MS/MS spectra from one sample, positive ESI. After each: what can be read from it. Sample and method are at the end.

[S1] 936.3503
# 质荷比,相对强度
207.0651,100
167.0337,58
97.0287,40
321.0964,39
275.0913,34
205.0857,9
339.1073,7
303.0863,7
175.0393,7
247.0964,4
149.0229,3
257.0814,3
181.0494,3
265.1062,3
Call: C44H58NO21+; most likely C44H54O21 as [M+NH4]+. No structure assigned. Confidence 0.97. It comes off at 5.3 min.
Fragment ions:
  m/z 339.1073 C16H19O8+
  m/z 321.0964 C16H17O7+
  m/z 303.0863 C16H15O6+
  m/z 275.0913 C15H15O5+
  m/z 207.0651 C11H11O4+
  m/z 205.0857 C12H13O3+
  m/z 175.0393 C10H7O3+
  m/z 167.0337 C8H7O4+
  m/z 97.0287 C5H5O2+
Possible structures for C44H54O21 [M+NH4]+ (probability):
  COc1cc(C=CC(=O)OCC2(O)COC(OCC3OC(Oc4c(OC)cc(C5OCC6C(c7cc(OC)c(O)c(OC)c7)OCC56)cc4OC)C(O)C(O)C3O)C2O)cc(OC)c1O: 0.21
  COc1cc(C=CC(=O)OCC2(O)COC(OC3C(Oc4c(OC)cc(C5OCC6C(c7cc(OC)c(O)c(OC)c7)OCC56)cc4OC)OC(CO)C(O)C3O)C2O)cc(OC)c1O (in silico): 0.05
  not listed: 0.74

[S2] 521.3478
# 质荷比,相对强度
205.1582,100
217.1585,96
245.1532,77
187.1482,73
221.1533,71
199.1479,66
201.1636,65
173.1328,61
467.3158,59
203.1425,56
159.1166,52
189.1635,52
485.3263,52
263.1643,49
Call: C30H49O7+; most likely C30H48O7 as [M+H]+. No structure assigned. Confidence 0.88. It comes off at 5.0 min.
Fragment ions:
  m/z 485.3263 C30H45O5+
  m/z 467.3158 C30H43O4+
  m/z 263.1643 C16H23O3+
  m/z 245.1532 C16H21O2+
  m/z 221.1533 C14H21O2+
  m/z 217.1585 C15H21O+
  m/z 205.1582 C14H21O+
  m/z 203.1425 C14H19O+
  m/z 201.1636 C15H21+
  m/z 199.1479 C15H19+
  m/z 189.1635 C14H21+
  m/z 187.1482 C14H19+
  m/z 173.1328 C13H17+
  m/z 159.1166 C12H15+

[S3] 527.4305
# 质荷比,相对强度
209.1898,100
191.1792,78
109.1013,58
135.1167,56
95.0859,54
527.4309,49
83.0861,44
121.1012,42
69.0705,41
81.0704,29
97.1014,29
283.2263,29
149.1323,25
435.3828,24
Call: Tentative composition C31H59O6+. Confidence 0.81. It comes off at 8.0 min.
Fragment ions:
  m/z 527.4309 C31H59O6+ precursor
  m/z 435.3828 C28H51O3+
  m/z 283.2263 C17H31O3+
  m/z 209.1898 C14H25O+
  m/z 191.1792 C14H23+
  m/z 149.1323 C11H17+
  m/z 135.1167 C10H15+
  m/z 121.1012 C9H13+
  m/z 109.1013 C8H13+
  m/z 97.1014 C7H13+
  m/z 95.0859 C7H11+
  m/z 83.0861 C6H11+
  m/z 81.0704 C6H9+
  m/z 69.0705 C5H9+

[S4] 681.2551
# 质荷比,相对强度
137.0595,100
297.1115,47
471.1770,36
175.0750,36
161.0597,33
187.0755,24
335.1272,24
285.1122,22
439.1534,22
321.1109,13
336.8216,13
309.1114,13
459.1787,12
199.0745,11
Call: The ion is C36H41O13+. Confidence 0.93. It comes off at 4.9 min.
Fragment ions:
  m/z 459.1787 C28H27O6+
  m/z 439.1534 C28H23O5+
  m/z 335.1272 C21H19O4+
  m/z 321.1109 C20H17O4+
  m/z 309.1114 C19H17O4+
  m/z 297.1115 C18H17O4+
  m/z 285.1122 C17H17O4+
  m/z 199.0745 C13H11O2+
  m/z 187.0755 C12H11O2+
  m/z 175.0750 C11H11O2+
  m/z 161.0597 C10H9O2+
  m/z 137.0595 C8H9O2+

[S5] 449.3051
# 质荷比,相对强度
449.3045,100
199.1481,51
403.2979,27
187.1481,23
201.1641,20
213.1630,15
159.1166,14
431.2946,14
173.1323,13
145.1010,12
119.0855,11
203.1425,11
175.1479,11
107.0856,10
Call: The ion is C30H41O3+. Confidence 1.00. It comes off at 5.0 min.
Fragment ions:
  m/z 449.3045 C30H41O3+ precursor
  m/z 431.2946 C30H39O2+
  m/z 403.2979 C29H39O+
  m/z 213.1630 C16H21+
  m/z 203.1425 C14H19O+
  m/z 201.1641 C15H21+
  m/z 199.1481 C15H19+
  m/z 187.1481 C14H19+
  m/z 175.1479 C13H19+
  m/z 173.1323 C13H17+
  m/z 159.1166 C12H15+
  m/z 145.1010 C11H13+
  m/z 119.0855 C9H11+
  m/z 107.0856 C8H11+

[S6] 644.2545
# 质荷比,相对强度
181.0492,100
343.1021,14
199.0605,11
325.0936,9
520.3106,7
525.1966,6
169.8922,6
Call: C29H42NO15+; most likely C29H38O15 as [M+NH4]+. No structure assigned. Likely class: Tannins. Confidence 0.98. It comes off at 4.9 min.
Fragment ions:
  m/z 525.1966 C25H33O12+
  m/z 343.1021 C15H19O9+
  m/z 325.0936 C15H17O8+
  m/z 199.0605 C9H11O5+
  m/z 181.0492 C9H9O4+

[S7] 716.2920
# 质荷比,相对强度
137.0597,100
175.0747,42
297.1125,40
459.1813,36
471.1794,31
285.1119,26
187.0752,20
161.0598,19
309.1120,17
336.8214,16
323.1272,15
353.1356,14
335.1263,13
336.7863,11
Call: C36H46NO14+; most likely C36H42O14 as [M+NH4]+. No structure assigned. Confidence 0.93. It comes off at 4.9 min.
Fragment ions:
  m/z 459.1813 C28H27O6+
  m/z 323.1272 C20H19O4+
  m/z 309.1120 C19H17O4+
  m/z 297.1125 C18H17O4+
  m/z 285.1119 C17H17O4+
  m/z 187.0752 C12H11O2+
  m/z 175.0747 C11H11O2+
  m/z 161.0598 C10H9O2+
  m/z 137.0597 C8H9O2+

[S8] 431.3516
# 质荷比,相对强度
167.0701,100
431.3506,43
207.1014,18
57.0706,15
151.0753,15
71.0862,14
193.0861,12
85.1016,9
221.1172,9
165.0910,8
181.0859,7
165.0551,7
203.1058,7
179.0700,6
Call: The ion is C28H47O3+. Likely class: Prenol lipids. Confidence 0.99. It comes off at 8.3 min.
Fragment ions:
  m/z 431.3506 C28H47O3+ precursor
  m/z 221.1172 C13H17O3+
  m/z 207.1014 C12H15O3+
  m/z 193.0861 C11H13O3+
  m/z 181.0859 C10H13O3+
  m/z 179.0700 C10H11O3+
  m/z 167.0701 C9H11O3+
  m/z 165.0910 C10H13O2+
  m/z 165.0551 C9H9O3+
  m/z 151.0753 C9H11O2+
  m/z 85.1016 C6H13+
  m/z 71.0862 C5H11+
  m/z 57.0706 C4H9+

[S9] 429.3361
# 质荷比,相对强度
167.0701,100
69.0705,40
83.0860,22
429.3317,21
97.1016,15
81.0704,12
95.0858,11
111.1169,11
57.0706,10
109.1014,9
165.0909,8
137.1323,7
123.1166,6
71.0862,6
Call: The ion is C28H45O3+. Confidence 0.99. It comes off at 8.1 min.
Fragment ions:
  m/z 429.3317 C28H45O3+ precursor
  m/z 167.0701 C9H11O3+
  m/z 165.0909 C10H13O2+
  m/z 137.1323 C10H17+
  m/z 123.1166 C9H15+
  m/z 111.1169 C8H15+
  m/z 109.1014 C8H13+
  m/z 97.1016 C7H13+
  m/z 95.0858 C7H11+
  m/z 83.0860 C6H11+
  m/z 81.0704 C6H9+
  m/z 71.0862 C5H11+
  m/z 69.0705 C5H9+
  m/z 57.0706 C4H9+

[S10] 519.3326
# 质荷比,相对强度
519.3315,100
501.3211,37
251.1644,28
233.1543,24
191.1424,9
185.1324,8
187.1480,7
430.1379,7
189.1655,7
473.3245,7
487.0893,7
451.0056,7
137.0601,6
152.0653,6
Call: Tentative composition C30H47O7+. Confidence 0.70. It comes off at 5.3 min.
Fragment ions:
  m/z 519.3315 C30H47O7+ precursor
  m/z 501.3211 C30H45O6+
  m/z 473.3245 C29H45O5+
  m/z 251.1644 C15H23O3+
  m/z 233.1543 C15H21O2+
  m/z 191.1424 C13H19O+
  m/z 187.1480 C14H19+
  m/z 185.1324 C14H17+
  m/z 137.0601 C8H9O2+

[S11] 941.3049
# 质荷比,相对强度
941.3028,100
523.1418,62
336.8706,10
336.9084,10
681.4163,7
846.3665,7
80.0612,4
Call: C44H54NaO21+; most likely C44H54O21 as [M+Na]+. No structure assigned. Likely class: Lignan glycosides. Another ion of the same compound would help confirm this. Confidence 0.91. It comes off at 5.3 min.
Fragment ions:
  m/z 941.3028 C44H54NaO21+ precursor
  m/z 523.1418 C22H28NaO13+

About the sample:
Source: Pachystachys lutea
Mass spectrometer: Orbitrap Fusion
Setting: botanical garden, adult live plants
Material: stem
Study: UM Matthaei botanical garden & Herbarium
Keywords: Plant peptides
